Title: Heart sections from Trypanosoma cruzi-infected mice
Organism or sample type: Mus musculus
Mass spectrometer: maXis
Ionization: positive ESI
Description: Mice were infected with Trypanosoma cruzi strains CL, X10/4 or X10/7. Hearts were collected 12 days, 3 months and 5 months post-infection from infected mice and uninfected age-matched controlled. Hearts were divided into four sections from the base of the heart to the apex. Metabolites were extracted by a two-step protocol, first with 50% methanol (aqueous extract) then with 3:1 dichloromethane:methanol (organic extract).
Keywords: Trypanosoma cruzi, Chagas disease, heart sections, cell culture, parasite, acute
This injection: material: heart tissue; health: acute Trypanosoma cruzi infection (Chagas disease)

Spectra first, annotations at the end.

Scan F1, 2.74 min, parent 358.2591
{85.028, 1000} C4H5O2+; {358.259, 465} C19H36NO5+ (precursor); {95.086, 216} C7H11+; {81.070, 195} C6H9+; {91.053, 119} C7H7+; {129.074, 102}; {79.052, 57}; {156.093, 55}; {145.050, 53} C6H9O4+; {86.034, 50}; {84.080, 49} C5H10N+; {103.041, 46}; {109.099, 45}; {144.103, 43} C7H14NO2+; {143.087, 39}; {161.130, 36}; {96.088, 34}; {155.060, 32}; {84.055, 31}; {173.122, 30}; {232.135, 30}; {105.068, 27}; {108.090, 27}; {179.144, 27}; {200.082, 27}; {83.088, 26}; {159.991, 26}; {135.112, 25}
Scan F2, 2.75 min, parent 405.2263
{79.054, 1000} C6H7+; {91.054, 863} C7H7+; {117.064, 667}; {107.051, 653} C7H7O+; {105.044, 644}; {83.048, 466} C5H7O+; {93.067, 466}; {149.095, 466} C10H13O+; {81.033, 457} C5H5O+; {157.062, 438}; {143.087, 434} C11H11+; {105.069, 429} C8H9+; {145.067, 402} C10H9O+; {85.064, 379} C5H9O+; {121.065, 375} C8H9O+; {169.068, 361}; {123.050, 347}; {131.052, 338}; {85.028, 333} C4H5O2+; {403.177, 333}; {133.066, 320} C9H9O+; {279.141, 306}; {169.087, 288} C9H13O3+; {159.080, 279} C11H11O+; {128.062, 274}; {207.119, 274} C16H15+; {170.068, 265}; {109.067, 247}
Scan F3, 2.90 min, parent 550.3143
{184.073, 1000} C5H15NO4P+; {124.999, 544} C2H6O4P+; {86.096, 520} C5H12N+; {104.107, 420} C5H14NO+; {550.313, 175} C26H49NO9P+ (precursor); {123.055, 76}; {185.079, 76}; {98.984, 53} H4O4P+; {166.062, 45} C5H13NO3P+; {79.055, 40}; {81.070, 31}; {87.098, 27}; {105.112, 22}; {126.002, 19}; {259.106, 16}; {532.299, 16}; {258.113, 15}; {93.071, 15}; {119.082, 15}; {81.033, 14}; {97.065, 14}; {107.053, 13}; {159.082, 12}; {143.009, 12}; {123.080, 12}; {143.087, 12}; {534.323, 12}; {131.086, 11}
Scan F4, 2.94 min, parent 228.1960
{95.085, 1000} C7H11+; {81.070, 613} C6H9+; {79.053, 531} C6H7+; {109.100, 380} C8H13+; {193.158, 196} C13H21O+; {211.174, 171}; {78.047, 127}; {142.083, 112}; {147.115, 109} C11H15+; {197.054, 109}; {150.105, 102}; {124.122, 94}; {173.130, 84}; {211.054, 84}; {228.195, 84} C13H26NO2+ (precursor); {97.061, 79}; {135.079, 79}; {91.054, 77} C7H7+; {176.154, 74}; {183.179, 74}; {97.968, 72}; {117.071, 72} C9H9+; {107.088, 67}; {151.112, 67} C10H15O+; {96.087, 65}; {175.149, 65} C13H19+; {83.083, 62}; {96.955, 60}
Scan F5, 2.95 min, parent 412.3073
{85.029, 1000} C4H5O2+; {412.307, 402} C23H42NO5+ (precursor); {79.054, 106} C6H7+; {144.103, 75} C7H14NO2+; {95.086, 60} C7H11+; {81.070, 59} C6H9+; {91.055, 54} C7H7+; {86.032, 53}; {84.081, 45} C5H10N+; {93.070, 42} C7H9+; {107.084, 30}; {105.070, 26}; {129.081, 26}; {121.102, 20}; {145.051, 20}; {97.065, 19}; {191.180, 19}; {117.071, 18}; {85.065, 16}; {119.063, 16}; {81.033, 15}; {103.039, 14}; {109.098, 14}; {133.065, 13}; {162.111, 13}; {135.118, 13}; {85.007, 11}; {105.042, 11}
Scan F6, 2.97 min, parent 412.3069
{85.028, 1000} C4H5O2+; {412.308, 338} C23H42NO5+ (precursor); {81.070, 118} C6H9+; {79.055, 85} C6H7+; {144.101, 54} C7H14NO2+; {91.054, 49} C7H7+; {86.031, 40}; {105.046, 30}; {105.072, 29}; {129.079, 27}; {84.081, 27}; {145.104, 26}; {95.085, 26}; {107.085, 23}; {81.033, 22}; {121.101, 21}; {97.064, 21}; {145.048, 21}; {133.100, 20}; {149.132, 20}; {95.050, 18}; {103.038, 17}; {125.097, 17}; {93.070, 15}; {80.060, 14}; {117.068, 13}; {191.181, 13}; {77.039, 12}
Scan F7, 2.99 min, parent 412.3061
{85.028, 1000} C4H5O2+; {412.306, 323} C23H42NO5+ (precursor); {81.069, 133} C6H9+; {79.054, 131} C6H7+; {93.069, 91} C7H9+; {144.102, 58} C7H14NO2+; {121.099, 54} C9H13+; {95.085, 53} C7H11+; {84.082, 49} C5H10N+; {86.030, 42}; {91.054, 37}; {105.046, 35}; {105.071, 33}; {95.049, 32}; {107.084, 29}; {81.033, 28}; {161.094, 26}; {145.050, 26}; {80.058, 24}; {131.086, 24}; {83.049, 23}; {133.065, 22}; {135.122, 21}; {117.069, 20}; {107.047, 19}; {121.066, 19}; {103.035, 18}; {129.071, 17}
Scan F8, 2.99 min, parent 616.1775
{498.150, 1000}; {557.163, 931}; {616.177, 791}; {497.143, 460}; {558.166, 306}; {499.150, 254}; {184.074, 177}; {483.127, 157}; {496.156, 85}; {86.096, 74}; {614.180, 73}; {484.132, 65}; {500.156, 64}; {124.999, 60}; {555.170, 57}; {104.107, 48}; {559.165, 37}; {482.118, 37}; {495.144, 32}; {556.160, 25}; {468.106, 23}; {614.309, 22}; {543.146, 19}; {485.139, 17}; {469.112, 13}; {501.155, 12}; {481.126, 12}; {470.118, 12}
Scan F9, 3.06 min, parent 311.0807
{156.077, 1000} C6H10N3O2+; {92.049, 882} C6H6N+; {108.043, 468} C6H6NO+; {154.061, 359} C6H8N3O2+; {311.080, 247} C12H15N4O4S+ (precursor); {91.055, 208}; {156.010, 204}; {81.034, 192}; {105.070, 185}; {107.049, 176}; {81.070, 166}; {93.055, 146}; {124.051, 145} C5H6N3O+; {141.055, 145} C7H9O3+; {99.055, 137} C4H7N2O+; {117.072, 119}; {245.103, 115} C12H13N4O2+; {93.067, 112}; {79.054, 100}; {95.086, 86}; {173.053, 86}; {86.097, 84}; {218.026, 84} C11H8NO2S+; {129.072, 77}; {229.072, 77} C11H9N4O2+; {127.047, 72}; {107.081, 66}; {153.096, 66}
Scan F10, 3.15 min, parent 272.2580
{226.254, 1000} C15H32N+; {227.256, 320}; {272.261, 177} C16H34NO2+ (precursor); {91.055, 167} C7H7+; {79.055, 122} C6H7+; {86.098, 116}; {239.059, 114}; {108.090, 108}; {140.144, 108} C9H18N+; {128.059, 106}; {83.086, 98} C6H11+; {254.074, 98}; {105.046, 95}; {162.041, 93}; {117.071, 90}; {166.995, 90}; {177.130, 90}; {154.965, 87}; {140.986, 85}; {185.062, 85}; {215.146, 85}; {223.036, 85}; {172.077, 82}; {213.077, 82}; {116.971, 77}; {253.068, 77}; {264.003, 77}; {201.164, 74}
Scan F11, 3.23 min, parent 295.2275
{81.071, 1000} C6H9+; {93.069, 658} C7H9+; {91.054, 631} C7H7+; {79.055, 568} C6H7+; {81.033, 473} C5H5O+; {277.216, 435} C18H29O2+; {105.070, 396} C8H9+; {131.087, 303} C10H11+; {83.049, 286} C5H7O+; {105.044, 286}; {95.086, 262} C7H11+; {151.113, 253} C10H15O+; {97.103, 211} C7H13+; {163.113, 196} C11H15O+; {97.066, 188} C6H9O+; {128.062, 179}; {107.084, 176} C8H11+; {129.068, 167} C10H9+; {159.117, 167} C12H15+; {109.071, 161}; {95.049, 155} C6H7O+; {293.211, 155}; {177.126, 149} C12H17O+; {108.096, 146}; {171.106, 146}; {92.057, 143}; {137.097, 140} C9H13O+; {109.971, 137}
Scan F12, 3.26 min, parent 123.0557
{123.056, 1000} C6H7N2O+ (precursor); {80.049, 644} C5H6N+; {96.044, 179} C5H6NO+; {78.034, 144} C5H4N+; {81.052, 44}; {105.048, 34}; {81.070, 24}; {106.027, 11}; {76.022, 11}; {79.036, 10}; {80.003, 9}; {96.943, 7}
Scan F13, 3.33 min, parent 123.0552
{123.056, 1000} C6H7N2O+ (precursor); {80.049, 615} C5H6N+; {96.044, 151} C5H6NO+; {78.034, 115} C5H4N+; {106.029, 38} C6H4NO+; {81.052, 17}; {78.060, 10}; {105.043, 7}
Scan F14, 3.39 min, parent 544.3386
{184.073, 1000} C5H15NO4P+; {86.096, 866} C5H12N+; {125.000, 708} C2H6O4P+; {104.107, 593} C5H14NO+; {544.337, 183} C28H51NO7P+ (precursor); {98.985, 119} H4O4P+; {185.077, 93}; {81.070, 54} C6H9+; {91.055, 48} C7H7+; {166.061, 47} C5H13NO3P+; {87.098, 46}; {79.055, 41} C6H7+; {526.332, 39}; {105.070, 29}; {105.112, 27}; {105.043, 22}; {93.065, 21}; {126.005, 21}; {147.118, 20}; {95.084, 20}; {137.096, 17}; {258.121, 16}; {163.014, 16}; {484.245, 15}; {541.382, 15}; {131.083, 14}; {383.191, 13}; {483.251, 13}
Scan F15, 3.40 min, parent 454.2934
{313.275, 1000} C19H37O3+; {282.279, 270} C18H36NO+; {98.985, 258} H4O4P+; {314.276, 195}; {454.292, 163} C21H45NO7P+ (precursor); {124.017, 73}; {283.284, 60}; {83.085, 52} C6H11+; {85.101, 52} C6H13+; {155.010, 46} C3H8O5P+; {86.100, 38}; {93.071, 35}; {184.066, 35}; {311.256, 34}; {393.236, 34}; {123.114, 33}; {194.077, 32}; {257.249, 31}; {85.026, 29}; {95.086, 28}; {145.104, 25}; {436.099, 24}; {85.068, 23}; {282.236, 23}; {313.151, 23}; {185.086, 22}; {436.286, 21}; {158.077, 21}
Scan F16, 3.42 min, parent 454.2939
{313.275, 1000} C19H37O3+; {282.281, 263} C18H36NO+; {98.984, 229} H4O4P+; {454.295, 221} C21H45NO7P+ (precursor); {83.087, 115} C6H11+; {314.274, 115}; {95.085, 107} C7H11+; {86.098, 79} C5H12N+; {85.100, 73} C6H13+; {239.236, 70} C16H31O+; {184.077, 58} C12H10NO+; {283.281, 52}; {393.235, 50} C19H38O6P+; {124.999, 43} C2H6O4P+; {313.238, 39}; {123.115, 38}; {287.127, 38}; {311.255, 34}; {257.248, 33}; {121.108, 30}; {325.097, 30}; {129.078, 30}; {85.083, 29}; {124.112, 28}; {86.059, 26}; {98.060, 26}; {131.006, 26}; {312.265, 26}
Scan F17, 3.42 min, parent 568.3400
{184.074, 1000}; {86.096, 682} C5H12N+; {125.000, 610} C2H6O4P+; {104.107, 357} C5H14NO+; {568.342, 107}; {185.078, 98}; {87.098, 68}; {98.984, 52} H4O4P+; {166.062, 50} C5H13NO3P+; {79.055, 39}; {91.056, 33}; {93.071, 32}; {133.104, 27}; {550.319, 26}; {105.109, 24}; {105.045, 23}; {134.100, 23}; {126.007, 19}; {566.339, 17}; {95.086, 17}; {83.052, 16}; {385.279, 16}; {144.016, 14}; {143.019, 14}; {192.954, 13}; {83.086, 13}; {88.102, 12}; {334.002, 12}
Scan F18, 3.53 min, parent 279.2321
{79.054, 1000} C6H7+; {81.069, 840} C6H9+; {178.076, 431}; {93.069, 289} C7H9+; {91.053, 236} C7H7+; {105.045, 230}; {149.029, 198}; {119.084, 192} C9H11+; {95.084, 166} C7H11+; {105.073, 160}; {118.067, 157}; {159.114, 155}; {167.084, 143}; {181.060, 140}; {117.077, 137}; {77.036, 134}; {127.074, 131} C7H11O2+; {82.078, 125}; {80.058, 122}; {94.073, 122}; {93.036, 114}; {152.997, 111}; {120.090, 105}; {219.116, 105}; {261.224, 105}; {144.090, 99}; {107.086, 96} C8H11+; {128.061, 96}
Scan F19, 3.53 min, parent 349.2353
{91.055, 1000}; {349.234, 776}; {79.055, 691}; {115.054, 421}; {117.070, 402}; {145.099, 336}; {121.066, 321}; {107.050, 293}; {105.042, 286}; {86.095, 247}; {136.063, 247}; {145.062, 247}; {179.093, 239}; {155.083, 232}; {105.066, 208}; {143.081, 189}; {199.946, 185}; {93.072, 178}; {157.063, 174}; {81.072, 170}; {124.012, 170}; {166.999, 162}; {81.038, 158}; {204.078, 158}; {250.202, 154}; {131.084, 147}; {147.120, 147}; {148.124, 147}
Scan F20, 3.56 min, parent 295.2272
{81.071, 1000} C6H9+; {79.053, 829} C6H7+; {81.033, 808} C5H5O+; {93.069, 787} C7H9+; {91.054, 775} C7H7+; {83.047, 570} C5H7O+; {105.043, 473}; {179.147, 438}; {277.218, 434} C18H29O2+; {95.050, 395} C6H7O+; {105.070, 376} C8H9+; {95.086, 351} C7H11+; {109.065, 329} C7H9O+; {119.085, 267} C9H11+; {107.086, 264} C8H11+; {151.116, 264}; {135.118, 262} C10H15+; {133.101, 256} C10H13+; {109.103, 254}; {161.132, 242} C12H17+; {137.098, 174} C9H13O+; {132.090, 155}; {278.227, 149}; {171.118, 145}; {193.163, 141}; {117.071, 130} C9H9+; {123.117, 130} C9H15+; {221.117, 128}
Scan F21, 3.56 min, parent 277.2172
{81.071, 1000} C6H9+; {79.055, 778} C6H7+; {91.054, 601} C7H7+; {93.070, 491} C7H9+; {95.050, 417} C6H7O+; {105.070, 386} C8H9+; {105.044, 365}; {249.221, 290} C17H29O+; {119.089, 263}; {161.131, 242} C12H17+; {133.102, 232} C10H13+; {145.102, 218} C11H13+; {107.087, 205} C8H11+; {179.140, 205}; {131.088, 188}; {277.215, 181} C18H29O2+ (precursor); {97.064, 174} C6H9O+; {123.082, 147} C8H11O+; {199.144, 136}; {137.057, 119}; {189.124, 119}; {120.053, 116}; {123.115, 116} C9H15+; {165.075, 116}; {116.086, 113}; {171.110, 113}; {197.916, 113}; {224.127, 113}
Scan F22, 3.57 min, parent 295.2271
{81.070, 1000} C6H9+; {81.033, 852} C5H5O+; {79.054, 595} C6H7+; {93.069, 518} C7H9+; {91.055, 501} C7H7+; {277.213, 457} C18H29O2+; {95.048, 440} C6H7O+; {95.086, 437} C7H11+; {105.044, 413}; {83.049, 402} C5H7O+; {179.143, 218} C12H19O+; {105.071, 208} C8H9+; {121.064, 181} C8H9O+; {119.083, 171}; {107.085, 134} C8H11+; {83.084, 132} C6H11+; {107.050, 115}; {109.065, 115} C7H9O+; {165.129, 106} C11H17O+; {249.221, 102} C17H29O+; {147.118, 97} C11H15+; {125.099, 93}; {278.226, 90}; {133.101, 86} C10H13+; {85.065, 85} C5H9O+; {149.131, 79} C11H17+; {123.081, 78} C8H11O+; {175.152, 72}

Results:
F1 (358.2591): Fragments are those of a acylcarnitine. Mass fits CAR 12:1;O, C19H35NO5, as [M+H]+. The places of the oxygens and of any double bond are not determined.
F2 (405.2263): Composition C23H33O6+; not identified further.
F3 (550.3143): Composition C26H49NO9P+; not identified further. Likely class: Glycerophospholipids.
F4 (228.1960): Composition C13H26NO2+; not identified further.
F5 (412.3073): Lipid: CAR 16:2;O (C23H41NO5, [M+H]+). Only the carbons, unsaturation and extra oxygens of the chain are known.
F6 (412.3069): CAR 16:2;O, C23H41NO5, [M+H]+; acylcarnitine by its class-specific fragments. The places of the oxygens and of any double bond are not determined.
F7 (412.3061): Level 3: CAR 16:2;O | C23H41NO5 | [M+H]+. Only the carbons, unsaturation and extra oxygens of the chain are known.
F8 (616.1775): Not annotated.
F9 (311.0807): Tentative: Sulfadimethoxine (C12H14N4O4S, [M+H]+), COc1cc(NS(=O)(=O)c2ccc(N)cc2)nc(OC)n1, or a close isomer.
F10 (272.2580): Composition C16H34NO2+; not identified further. Likely class: Carboxylic acids and derivatives.
F11 (295.2275): Composition C18H31O3+; not identified further.
F12 (123.0557): [M+H]+ of C6H6N2O: Nicotinamide, NC(=O)c1cccnc1. Likely class: Pyridines and derivatives.
Candidates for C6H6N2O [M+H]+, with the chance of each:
- 91% Nicotinamide, NC(=O)c1cccnc1
- 9% none of these
F13 (123.0552): [M+H]+ of C6H6N2O: Nicotinamide, NC(=O)c1cccnc1. Likely class: Pyridines and derivatives.
Candidates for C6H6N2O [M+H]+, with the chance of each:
- 91% Nicotinamide, NC(=O)c1cccnc1
- 9% none of these
F14 (544.3386): [M+H]+ of LPC 20:4, C28H50NO7P (rule-based lipid annotation). The chain is known only by its carbons and double bonds.
F15 (454.2934): Fragments are those of a lysophosphatidylethanolamine. Mass fits LPE 16:0, C21H44NO7P, as [M+H]+.
F16 (454.2939): Composition C21H45NO7P+; not identified further. Likely class: Glycerophospholipids.
F17 (568.3400): Fragments are those of a lysophosphatidylcholine. Mass fits LPC 22:6, C30H50NO7P, as [M+H]+.
F18 (279.2321): Composition C18H31O2+; not identified further.
F19 (349.2353): Not annotated.
F20 (295.2272): Ion formula probably C18H31O3+.
F21 (277.2172): Composition C18H29O2+; not identified further.
F22 (295.2271): Ion formula probably C18H31O3+.
